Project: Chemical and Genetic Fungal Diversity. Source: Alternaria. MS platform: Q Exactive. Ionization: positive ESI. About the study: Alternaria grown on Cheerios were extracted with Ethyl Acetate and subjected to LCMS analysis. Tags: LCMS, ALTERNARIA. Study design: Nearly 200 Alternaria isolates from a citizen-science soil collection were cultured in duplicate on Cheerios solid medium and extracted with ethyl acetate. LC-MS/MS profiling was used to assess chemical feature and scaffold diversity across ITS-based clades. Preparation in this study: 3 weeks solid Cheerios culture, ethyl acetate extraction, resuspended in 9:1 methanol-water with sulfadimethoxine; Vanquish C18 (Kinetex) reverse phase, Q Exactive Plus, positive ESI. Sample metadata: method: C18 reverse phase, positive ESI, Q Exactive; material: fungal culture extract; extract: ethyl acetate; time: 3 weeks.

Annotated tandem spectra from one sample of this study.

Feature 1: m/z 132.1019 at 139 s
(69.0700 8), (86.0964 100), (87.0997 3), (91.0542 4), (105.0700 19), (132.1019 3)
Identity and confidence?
Likely formula C6H13NO2 ([M+H]+, ion C6H14NO2+). Likely class: Carboxylic acids and derivatives.
Assigned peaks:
- m/z 69.0700 C5H9+ (loss of CH5NO2)
- m/z 86.0964 C5H12N+ (loss of CH2O2)
- m/z 132.1019 precursor
Possible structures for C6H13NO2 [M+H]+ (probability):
- Leucine, CC(C)CC(N)C(=O)O 0.15
- Isoleucine, CCC(C)C(N)C(=O)O 0.04
- Norleucine, CCCCC(N)C(=O)O 0.04
- not listed 0.77

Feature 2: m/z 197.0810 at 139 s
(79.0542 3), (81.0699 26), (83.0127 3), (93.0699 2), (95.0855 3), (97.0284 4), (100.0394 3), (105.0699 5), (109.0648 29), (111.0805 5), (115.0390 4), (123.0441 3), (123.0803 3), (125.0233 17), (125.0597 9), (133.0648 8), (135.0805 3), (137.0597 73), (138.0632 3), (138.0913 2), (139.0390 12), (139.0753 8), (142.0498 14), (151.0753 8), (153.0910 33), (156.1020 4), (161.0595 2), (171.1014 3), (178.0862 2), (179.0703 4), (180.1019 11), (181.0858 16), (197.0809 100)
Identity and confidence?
Likely formula C10H12O4 ([M+H]+, ion C10H13O4+).
Assigned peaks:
- m/z 81.0699 C6H9+
- m/z 83.0127 C4H3O2+
- m/z 95.0855 C7H11+
- m/z 97.0284 C5H5O2+
- m/z 105.0699 C8H9+ (loss of C2H4O4)
- m/z 109.0648 C7H9O+ (loss of C3H4O3)
- m/z 111.0805 C7H11O+ (loss of C3H2O3)
- m/z 115.0390 C5H7O3+ (loss of C5H6O)
- m/z 125.0233 C6H5O3+ (loss of C4H8O)
- m/z 125.0597 C7H9O2+ (loss of C3H4O2)
- m/z 133.0648 C9H9O+ (loss of CH2O2 + H2O)
- m/z 137.0597 C8H9O2+ (loss of C2H4O2)
- m/z 139.0390 C7H7O3+ (loss of C3H6O)
- m/z 139.0753 C8H11O2+ (loss of C2H2O2)
- m/z 151.0753 C9H11O2+ (loss of CH2O2)
- m/z 153.0910 C9H13O2+ (loss of CO2)
- m/z 179.0703 C10H11O3+ (loss of H2O)
- m/z 197.0809 precursor

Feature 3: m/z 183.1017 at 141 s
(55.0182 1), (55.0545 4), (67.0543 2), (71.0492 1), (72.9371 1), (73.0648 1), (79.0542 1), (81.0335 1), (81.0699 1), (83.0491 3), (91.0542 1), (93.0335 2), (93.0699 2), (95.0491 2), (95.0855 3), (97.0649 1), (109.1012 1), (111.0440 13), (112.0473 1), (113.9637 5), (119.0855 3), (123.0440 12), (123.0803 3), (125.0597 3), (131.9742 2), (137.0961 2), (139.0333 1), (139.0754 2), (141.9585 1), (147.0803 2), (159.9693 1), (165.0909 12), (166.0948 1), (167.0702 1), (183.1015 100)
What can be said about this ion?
Composition C10H15O3+; not identified further.
Assigned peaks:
- m/z 55.0182 C3H3O+
- m/z 55.0545 C4H7+
- m/z 67.0543 C5H7+
- m/z 71.0492 C4H7O+
- m/z 73.0648 C4H9O+
- m/z 79.0542 C6H7+
- m/z 81.0335 C5H5O+
- m/z 81.0699 C6H9+
- m/z 83.0491 C5H7O+
- m/z 91.0542 C7H7+ (loss of C3H8O3)
- m/z 93.0335 C6H5O+ (loss of C4H10O2)
- m/z 93.0699 C7H9+ (loss of C3H6O3)
- m/z 95.0491 C6H7O+ (loss of C4H8O2)
- m/z 95.0855 C7H11+ (loss of C3H4O3)
- m/z 97.0649 C6H9O+ (loss of C4H6O2)
- m/z 109.1012 C8H13+ (loss of C2H2O3)
- m/z 111.0440 C6H7O2+ (loss of C4H8O)
- m/z 119.0855 C9H11+ (loss of CH2O2 + H2O)
- m/z 123.0440 C7H7O2+ (loss of C3H8O)
- m/z 123.0803 C8H11O+ (loss of C2H4O2)
- m/z 125.0597 C7H9O2+ (loss of C3H6O)
- m/z 137.0961 C9H13O+ (loss of CH2O2)
- m/z 139.0754 C8H11O2+ (loss of C2H4O)
- m/z 147.0803 C10H11O+ (loss of 2 H2O)
- m/z 165.0909 C10H13O2+ (loss of H2O)
- m/z 167.0702 C9H11O3+ (loss of CH4)
- m/z 183.1015 precursor

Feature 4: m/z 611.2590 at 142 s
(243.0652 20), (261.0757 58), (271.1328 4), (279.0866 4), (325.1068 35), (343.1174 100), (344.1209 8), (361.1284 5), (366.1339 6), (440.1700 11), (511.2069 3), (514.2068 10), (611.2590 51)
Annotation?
No annotation.

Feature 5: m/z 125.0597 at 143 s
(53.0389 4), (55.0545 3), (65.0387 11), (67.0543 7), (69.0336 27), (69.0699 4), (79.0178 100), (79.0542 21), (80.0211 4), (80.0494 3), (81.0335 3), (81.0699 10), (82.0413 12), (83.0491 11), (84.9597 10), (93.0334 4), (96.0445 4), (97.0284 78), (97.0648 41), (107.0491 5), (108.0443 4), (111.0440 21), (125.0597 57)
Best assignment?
Composition C7H9O2+; not identified further.
Assigned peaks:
- m/z 53.0389 C4H5+ (loss of C3H4O2)
- m/z 65.0387 C5H5+ (loss of C2H4O2)
- m/z 67.0543 C5H7+ (loss of C2H2O2)
- m/z 69.0336 C4H5O+ (loss of C3H4O)
- m/z 69.0699 C5H9+ (loss of C2O2)
- m/z 79.0178 C5H3O+ (loss of C2H6O)
- m/z 79.0542 C6H7+ (loss of CH2O2)
- m/z 81.0699 C6H9+ (loss of CO2)
- m/z 83.0491 C5H7O+ (loss of C2H2O)
- m/z 97.0284 C5H5O2+ (loss of C2H4)
- m/z 97.0648 C6H9O+ (loss of CO)
- m/z 107.0491 C7H7O+ (loss of H2O)
- m/z 111.0440 C6H7O2+ (loss of CH2)
- m/z 125.0597 precursor

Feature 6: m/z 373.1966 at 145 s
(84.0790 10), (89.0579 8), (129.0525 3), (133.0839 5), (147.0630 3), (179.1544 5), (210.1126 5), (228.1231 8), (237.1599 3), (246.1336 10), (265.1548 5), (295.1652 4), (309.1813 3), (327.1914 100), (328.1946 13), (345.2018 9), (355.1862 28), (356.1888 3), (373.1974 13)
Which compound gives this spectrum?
Likely formula C17H28N2O7 ([M+H]+, ion C17H29N2O7+).
Assigned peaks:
- m/z 179.1544 C11H19N2+
- m/z 210.1126 C11H16NO3+
- m/z 228.1231 C11H18NO4+
- m/z 246.1336 C11H20NO5+
- m/z 265.1548 C14H21N2O3+
- m/z 327.1914 C16H27N2O5+ (loss of CH2O2)
- m/z 345.2018 C16H29N2O6+ (loss of CO)
- m/z 355.1862 C17H27N2O6+ (loss of H2O)
- m/z 373.1974 precursor

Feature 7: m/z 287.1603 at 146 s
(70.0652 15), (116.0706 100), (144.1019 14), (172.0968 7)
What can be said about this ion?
Likely formula C13H22N2O5 ([M+H]+, ion C13H23N2O5+). Likely class: Carboxylic acids and derivatives.
Assigned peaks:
- m/z 70.0652 C4H8N+
- m/z 116.0706 C5H10NO2+
- m/z 144.1019 C7H14NO2+
- m/z 172.0968 C8H14NO3+
Possible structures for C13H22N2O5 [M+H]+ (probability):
- CC(O)C(=O)NC(C(=O)N1CCCC1C(=O)O)C(C)C (in silico) 0.13
- not listed 0.87

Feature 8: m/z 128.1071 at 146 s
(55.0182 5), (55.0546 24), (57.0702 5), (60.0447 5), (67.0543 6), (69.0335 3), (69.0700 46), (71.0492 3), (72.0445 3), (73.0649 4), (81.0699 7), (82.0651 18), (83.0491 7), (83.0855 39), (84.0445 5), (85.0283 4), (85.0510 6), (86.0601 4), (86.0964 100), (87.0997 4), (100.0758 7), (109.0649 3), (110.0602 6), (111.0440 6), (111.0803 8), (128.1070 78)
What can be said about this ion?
Composition C7H14NO+; not identified further.
Assigned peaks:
- m/z 55.0182 C3H3O+ (loss of C4H11N)
- m/z 55.0546 C4H7+ (loss of C3H7NO)
- m/z 57.0702 C4H9+ (loss of C3H5NO)
- m/z 60.0447 C2H6NO+ (loss of C5H8)
- m/z 67.0543 C5H7+ (loss of C2H7NO)
- m/z 69.0700 C5H9+ (loss of C2H5NO)
- m/z 73.0649 C4H9O+ (loss of C3H5N)
- m/z 81.0699 C6H9+ (loss of CH5NO)
- m/z 82.0651 C5H8N+ (loss of C2H6O)
- m/z 83.0491 C5H7O+ (loss of C2H7N)
- m/z 83.0855 C6H11+ (loss of CH3NO)
- m/z 84.0445 C4H6NO+ (loss of C3H8)
- m/z 86.0964 C5H12N+ (loss of C2H2O)
- m/z 100.0758 C5H10NO+ (loss of C2H4)
- m/z 111.0803 C7H11O+ (loss of NH3)
- m/z 128.1070 precursor
Possible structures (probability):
- 3-Amino-5-methylhexanoic acid, CC(C)CC(N)CC(=O)O as [M+H-H2O]+ 0.24
- 4-butylazetidin-2-one, CCCCC1CC(=O)N1 as [M+H]+ 0.05
- 3-Amino-4-methylhexanoic acid, CCC(C)C(N)CC(=O)O as [M+H-H2O]+ 0.04
- 4-(2-methylpropyl)azetidin-2-one, CC(C)CC1CC(=O)N1 as [M+H]+ 0.03
- not listed 0.64

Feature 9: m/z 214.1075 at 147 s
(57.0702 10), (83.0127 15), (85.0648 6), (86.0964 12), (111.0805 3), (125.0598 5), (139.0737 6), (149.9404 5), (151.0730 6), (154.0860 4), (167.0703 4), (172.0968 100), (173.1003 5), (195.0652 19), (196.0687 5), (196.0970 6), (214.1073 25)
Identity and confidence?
Likely formula C10H15NO4 ([M+H]+, ion C10H16NO4+).
Assigned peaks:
- m/z 57.0702 C4H9+
- m/z 83.0127 C4H3O2+
- m/z 85.0648 C5H9O+
- m/z 86.0964 C5H12N+
- m/z 125.0598 C7H9O2+ (loss of C3H7NO2)
- m/z 167.0703 C9H11O3+ (loss of CH5NO)
- m/z 172.0968 C8H14NO3+ (loss of C2H2O)
- m/z 196.0970 C10H14NO3+ (loss of H2O)
- m/z 214.1073 precursor

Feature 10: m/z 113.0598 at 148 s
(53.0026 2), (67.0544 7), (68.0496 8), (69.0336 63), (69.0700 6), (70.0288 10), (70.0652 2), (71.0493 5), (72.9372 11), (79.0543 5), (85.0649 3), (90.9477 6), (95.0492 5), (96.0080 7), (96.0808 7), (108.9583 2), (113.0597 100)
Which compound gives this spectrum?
Composition C6H9O2+; not identified further. Possibly formed in the source.
Assigned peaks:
- m/z 67.0544 C5H7+ (loss of CH2O2)
- m/z 69.0336 C4H5O+ (loss of C2H4O)
- m/z 69.0700 C5H9+ (loss of CO2)
- m/z 71.0493 C4H7O+ (loss of C2H2O)
- m/z 85.0649 C5H9O+ (loss of CO)
- m/z 95.0492 C6H7O+ (loss of H2O)
- m/z 113.0597 precursor

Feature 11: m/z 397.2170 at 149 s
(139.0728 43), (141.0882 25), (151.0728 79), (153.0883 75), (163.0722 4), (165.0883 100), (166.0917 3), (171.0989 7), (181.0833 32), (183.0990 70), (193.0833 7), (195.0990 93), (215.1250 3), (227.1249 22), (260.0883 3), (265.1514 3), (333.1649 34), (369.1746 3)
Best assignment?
No annotation.

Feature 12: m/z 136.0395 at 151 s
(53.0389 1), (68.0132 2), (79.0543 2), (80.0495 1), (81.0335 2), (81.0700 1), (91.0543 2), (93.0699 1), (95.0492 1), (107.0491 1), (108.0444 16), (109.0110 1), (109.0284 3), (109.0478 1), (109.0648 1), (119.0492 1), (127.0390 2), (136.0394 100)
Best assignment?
Composition C7H6NO2+; not identified further.
Assigned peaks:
- m/z 53.0389 C4H5+ (loss of C3HNO2)
- m/z 68.0132 C3H2NO+ (loss of C4H4O)
- m/z 80.0495 C5H6N+ (loss of C2O2)
- m/z 81.0335 C5H5O+ (loss of C2HNO)
- m/z 108.0444 C6H6NO+ (loss of CO)
- m/z 109.0284 C6H5O2+ (loss of HCN)
- m/z 136.0394 precursor

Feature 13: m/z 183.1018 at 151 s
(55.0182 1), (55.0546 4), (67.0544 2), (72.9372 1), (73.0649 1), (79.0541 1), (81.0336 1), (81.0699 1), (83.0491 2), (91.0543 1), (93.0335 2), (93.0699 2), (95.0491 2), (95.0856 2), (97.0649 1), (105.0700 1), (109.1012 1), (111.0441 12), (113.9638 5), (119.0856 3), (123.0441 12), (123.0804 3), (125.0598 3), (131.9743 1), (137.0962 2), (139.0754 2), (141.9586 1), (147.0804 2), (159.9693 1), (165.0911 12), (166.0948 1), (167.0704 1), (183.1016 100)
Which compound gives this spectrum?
Composition C10H15O3+; not identified further.
Assigned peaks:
- m/z 55.0182 C3H3O+
- m/z 55.0546 C4H7+
- m/z 67.0544 C5H7+
- m/z 73.0649 C4H9O+
- m/z 79.0541 C6H7+
- m/z 81.0336 C5H5O+
- m/z 81.0699 C6H9+
- m/z 83.0491 C5H7O+
- m/z 91.0543 C7H7+ (loss of C3H8O3)
- m/z 93.0335 C6H5O+ (loss of C4H10O2)
- m/z 93.0699 C7H9+ (loss of C3H6O3)
- m/z 95.0491 C6H7O+ (loss of C4H8O2)
- m/z 95.0856 C7H11+ (loss of C3H4O3)
- m/z 97.0649 C6H9O+ (loss of C4H6O2)
- m/z 105.0700 C8H9+ (loss of C2H6O3)
- m/z 109.1012 C8H13+ (loss of C2H2O3)
- m/z 111.0441 C6H7O2+ (loss of C4H8O)
- m/z 119.0856 C9H11+ (loss of CH2O2 + H2O)
- m/z 123.0441 C7H7O2+ (loss of C3H8O)
- m/z 123.0804 C8H11O+ (loss of C2H4O2)
- m/z 125.0598 C7H9O2+ (loss of C3H6O)
- m/z 137.0962 C9H13O+ (loss of CH2O2)
- m/z 139.0754 C8H11O2+ (loss of C2H4O)
- m/z 147.0804 C10H11O+ (loss of 2 H2O)
- m/z 165.0911 C10H13O2+ (loss of H2O)
- m/z 167.0704 C9H11O3+ (loss of CH4)
- m/z 183.1016 precursor

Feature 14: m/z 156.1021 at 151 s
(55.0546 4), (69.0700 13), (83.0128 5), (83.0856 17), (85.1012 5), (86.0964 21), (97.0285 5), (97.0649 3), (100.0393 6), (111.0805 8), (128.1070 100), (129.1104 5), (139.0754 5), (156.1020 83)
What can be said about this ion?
Composition C8H14NO2+; not identified further.
Assigned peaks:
- m/z 69.0700 C5H9+ (loss of C3H5NO2)
- m/z 83.0128 C4H3O2+ (loss of C4H11N)
- m/z 83.0856 C6H11+ (loss of C2H3NO2)
- m/z 85.1012 C6H13+ (loss of C2HNO2)
- m/z 86.0964 C5H12N+ (loss of C3H2O2)
- m/z 97.0285 C5H5O2+ (loss of C3H9N)
- m/z 100.0393 C4H6NO2+ (loss of C4H8)
- m/z 111.0805 C7H11O+ (loss of CH3NO)
- m/z 128.1070 C7H14NO+ (loss of CO)
- m/z 139.0754 C8H11O2+ (loss of NH3)
- m/z 156.1020 precursor

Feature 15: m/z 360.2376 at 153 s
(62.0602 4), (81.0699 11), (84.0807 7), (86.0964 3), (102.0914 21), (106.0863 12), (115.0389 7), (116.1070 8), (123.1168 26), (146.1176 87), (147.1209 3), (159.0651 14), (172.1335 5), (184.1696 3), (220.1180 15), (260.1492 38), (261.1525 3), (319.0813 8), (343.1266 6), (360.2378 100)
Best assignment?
Likely formula C18H33NO6 ([M+H]+, ion C18H34NO6+). Likely class: Fatty Acyls.
Assigned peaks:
- m/z 62.0602 C2H8NO+
- m/z 81.0699 C6H9+
- m/z 84.0807 C5H10N+
- m/z 102.0914 C5H12NO+
- m/z 106.0863 C4H12NO2+
- m/z 115.0389 C5H7O3+
- m/z 116.1070 C6H14NO+
- m/z 123.1168 C9H15+
- m/z 146.1176 C7H16NO2+
- m/z 159.0651 C7H11O4+
- m/z 172.1335 C9H18NO2+
- m/z 220.1180 C9H18NO5+
- m/z 260.1492 C12H22NO5+
- m/z 360.2378 precursor
Possible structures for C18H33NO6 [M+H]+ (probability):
- COC(=O)CCC(=O)OCCOCCN1C(C)(C)CC(O)CC1(C)C (in silico) 0.13
- COC(=O)CCC(=O)OC1CC(C)(C)N(OCC(C)(C)O)C(C)(C)C1 0.07
- not listed 0.80

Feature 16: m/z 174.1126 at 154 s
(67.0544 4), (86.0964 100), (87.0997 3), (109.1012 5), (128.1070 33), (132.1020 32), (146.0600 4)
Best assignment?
C8H15NO3, seen as [M+H]+. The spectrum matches N-acetyl-l-leucine, CC(=O)NC(CC(C)C)C(=O)O (MSI level 2). The isomer N-Acetyl-D-allo-isoleucine (CCC(C)C(N=C(C)O)C(=O)O) fits about as well. Class: Organic acids and derivatives > Carboxylic acids and derivatives.
Assigned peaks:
- m/z 86.0964 C5H12N+ (loss of C3H4O3)
- m/z 128.1070 C7H14NO+ (loss of CH2O2)
- m/z 132.1020 C6H14NO2+ (loss of C2H2O)

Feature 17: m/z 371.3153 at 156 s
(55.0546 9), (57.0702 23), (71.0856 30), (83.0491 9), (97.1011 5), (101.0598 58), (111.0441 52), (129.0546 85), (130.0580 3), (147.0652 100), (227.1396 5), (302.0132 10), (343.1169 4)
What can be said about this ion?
Putatively Di(2-ethylhexyl) adipate (C22H42O4, [M+H]+): CCCCC(CC)COC(=O)CCCCC(=O)OCC(CC)CCCC No standard was run, so an isomer is possible. Class: Lipids and lipid-like molecules > Fatty Acyls.
Assigned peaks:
- m/z 55.0546 C4H7+
- m/z 57.0702 C4H9+ from *CCCC
- m/z 71.0856 C5H11+
- m/z 83.0491 C5H7O+
- m/z 101.0598 C5H9O2+
- m/z 111.0441 C6H7O2+
- m/z 129.0546 C6H9O3+
- m/z 147.0652 C6H11O4+

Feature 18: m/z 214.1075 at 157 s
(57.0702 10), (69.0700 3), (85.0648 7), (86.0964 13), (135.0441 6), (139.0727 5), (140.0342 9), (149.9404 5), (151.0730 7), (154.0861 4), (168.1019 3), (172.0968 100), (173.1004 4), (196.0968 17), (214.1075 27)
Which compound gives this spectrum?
Composition C10H16NO4+; not identified further.
Assigned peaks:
- m/z 57.0702 C4H9+
- m/z 85.0648 C5H9O+
- m/z 86.0964 C5H12N+
- m/z 135.0441 C8H7O2+ (loss of C2H9NO2)
- m/z 140.0342 C6H6NO3+ (loss of C4H10O)
- m/z 172.0968 C8H14NO3+ (loss of C2H2O)
- m/z 196.0968 C10H14NO3+ (loss of H2O)
- m/z 214.1075 precursor
